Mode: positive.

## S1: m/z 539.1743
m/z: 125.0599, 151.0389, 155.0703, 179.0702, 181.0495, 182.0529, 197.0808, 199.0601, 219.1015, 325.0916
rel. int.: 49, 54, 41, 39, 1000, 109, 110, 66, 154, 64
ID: Likely formula C25H30O13 ([M+H]+, ion C25H31O13+). Class: Tannins. Confidence 0.99. Retention time: 155 s.
Peak formulas, by exact mass: 325.0916: C15H17O8+ | 219.1015: C13H15O3+ | 199.0601: C9H11O5+ | 197.0808: C10H13O4+ | 181.0495: C9H9O4+ | 155.0703: C8H11O3+ | 151.0389: C8H7O3+ | 125.0599: C7H9O2+
Structure candidates for C25H30O13 [M+H]+, most likely first: COc1cc(C(=O)CCO)ccc1OC1OC(COC(=O)c2cc(OC)c(O)c(OC)c2)C(O)C(O)C1O (in silico) (0.09) | COc1cc(C(=O)CCOC2OC(COC(=O)c3cc(OC)c(O)c(OC)c3)C(O)C(O)C2O)ccc1O (in silico) (0.03) | not listed (0.88)

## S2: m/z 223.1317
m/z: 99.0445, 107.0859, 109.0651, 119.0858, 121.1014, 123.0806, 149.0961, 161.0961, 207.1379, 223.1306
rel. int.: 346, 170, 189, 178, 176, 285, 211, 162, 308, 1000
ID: Unknown. Retention time: 156 s.

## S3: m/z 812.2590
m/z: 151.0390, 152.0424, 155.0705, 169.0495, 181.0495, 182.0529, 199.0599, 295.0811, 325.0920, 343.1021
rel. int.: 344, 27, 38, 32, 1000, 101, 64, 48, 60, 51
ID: Likely formula C36H42O20 ([M+NH4]+, ion C36H46NO20+). Class: Tannins. Confidence 0.99. Retention time: 157 s.
Peak formulas, by exact mass: 343.1021: C15H19O9+ | 325.0920: C15H17O8+ | 295.0811: C14H15O7+ | 199.0599: C9H11O5+ | 181.0495: C9H9O4+ | 151.0390: C8H7O3+
Structure candidates for C36H42O20 [M+NH4]+, most likely first: COc1cc(OC2OC(COC(=O)c3ccc(OC4OC(COC(=O)c5cc(OC)c(O)c(OC)c5)C(O)C(O)C4O)c(OC)c3)C(O)C(O)C2O)ccc1O (0.16) | COc1cc(O)ccc1OC1OC(COC(=O)c2ccc(OC3OC(COC(=O)c4cc(OC)c(O)c(OC)c4)C(O)C(O)C3O)c(OC)c2)C(O)C(O)C1O (0.06) | COc1cc(C(=O)OCC2OC(Oc3ccc(OC4OC(COC(=O)c5cc(OC)c(O)c(OC)c5)C(O)C(O)C4O)cc3OC)C(O)C(O)C2O)ccc1O (0.05) | not listed (0.73)

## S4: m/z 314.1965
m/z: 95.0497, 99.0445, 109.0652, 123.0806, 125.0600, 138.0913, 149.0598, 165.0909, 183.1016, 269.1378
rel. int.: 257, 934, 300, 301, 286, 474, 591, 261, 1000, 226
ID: Tentative composition C16H28NO5+. Confidence 0.81. Retention time: 166 s.
Peak formulas, by exact mass: 269.1378: C14H21O5+ (C2H7N lost) | 183.1016: C10H15O3+ | 165.0909: C10H13O2+ | 149.0598: C9H9O2+ | 138.0913: C8H12NO+ | 125.0600: C7H9O2+ | 109.0652: C7H9O+ | 99.0445: C5H7O2+ | 95.0497: C6H7O+

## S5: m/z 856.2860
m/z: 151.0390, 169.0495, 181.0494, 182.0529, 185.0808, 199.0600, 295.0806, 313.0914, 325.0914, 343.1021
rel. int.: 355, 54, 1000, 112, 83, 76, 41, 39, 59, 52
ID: Likely formula C38H46O21 ([M+NH4]+, ion C38H50NO21+). Confidence 0.98. Retention time: 174 s.
Peak formulas, by exact mass: 343.1021: C15H19O9+ | 325.0914: C15H17O8+ | 295.0806: C14H15O7+ | 199.0600: C9H11O5+ | 185.0808: C9H13O4+ | 181.0494: C9H9O4+ | 169.0495: C8H9O4+ | 151.0390: C8H7O3+
Structure candidates for C38H46O21 [M+NH4]+, most likely first: COc1cc(C(=O)OCC2OC(Oc3cc(OC)c(OC)c(OC)c3)C(O)C(O)C2O)ccc1OC1OC(COC(=O)c2cc(OC)c(O)c(OC)c2)C(O)C(O)C1O (in silico) (0.11) | not listed (0.89)

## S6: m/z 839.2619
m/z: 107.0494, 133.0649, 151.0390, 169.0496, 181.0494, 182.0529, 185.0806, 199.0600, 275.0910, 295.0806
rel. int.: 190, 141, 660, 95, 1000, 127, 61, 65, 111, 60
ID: The ion is C38H47O21+. Class: Tannins. Confidence 0.94. Retention time: 175 s.
Peak formulas, by exact mass: 295.0806: C14H15O7+ | 275.0910: C15H15O5+ | 199.0600: C9H11O5+ | 185.0806: C9H13O4+ | 181.0494: C9H9O4+ | 169.0496: C8H9O4+ | 151.0390: C8H7O3+ | 133.0649: C9H9O+ | 107.0494: C7H7O+

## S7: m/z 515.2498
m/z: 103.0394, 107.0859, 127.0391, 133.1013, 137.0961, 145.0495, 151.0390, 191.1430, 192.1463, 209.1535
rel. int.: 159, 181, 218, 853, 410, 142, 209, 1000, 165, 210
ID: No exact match. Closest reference: a known compound, CC1=C(C=CC(C)OC2OC(CO)C(O)C(O)C2OC2OCC(O)(CO)C2O)C(C)(C)CC(=O)C1 ([M+H]+ 503.2487), shifted by +12.0000 (+C). Likely C25H38O11, observed as [M+H]+. The scaffold is a hypothesis. Retention time: 179 s.
Peak formulas, by exact mass: 209.1535: C13H21O2+ | 191.1430: C13H19O+ | 145.0495: C6H9O4+ | 137.0961: C9H13O+ | 107.0859: C8H11+

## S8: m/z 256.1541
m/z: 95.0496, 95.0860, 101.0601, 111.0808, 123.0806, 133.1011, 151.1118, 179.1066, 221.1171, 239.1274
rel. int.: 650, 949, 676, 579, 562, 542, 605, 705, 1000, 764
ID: The ion is C13H22NO4+. Confidence 0.99. Retention time: 180 s.
Peak formulas, by exact mass: 239.1274: C13H19O4+ (NH3 lost) | 221.1171: C13H17O3+ (H2O + NH3 lost) | 179.1066: C11H15O2+ (C2H7NO2 lost) | 151.1118: C10H15O+ | 111.0808: C7H11O+ | 101.0601: C5H9O2+ | 95.0860: C7H11+ | 95.0496: C6H7O+

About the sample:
Source given for the study: environmental samples
MS platform: Q Exactive
Preparation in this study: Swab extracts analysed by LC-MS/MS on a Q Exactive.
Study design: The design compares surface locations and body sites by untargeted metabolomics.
Area: passenger
Material: car surface swab
Title: MS Human habitat Group 3
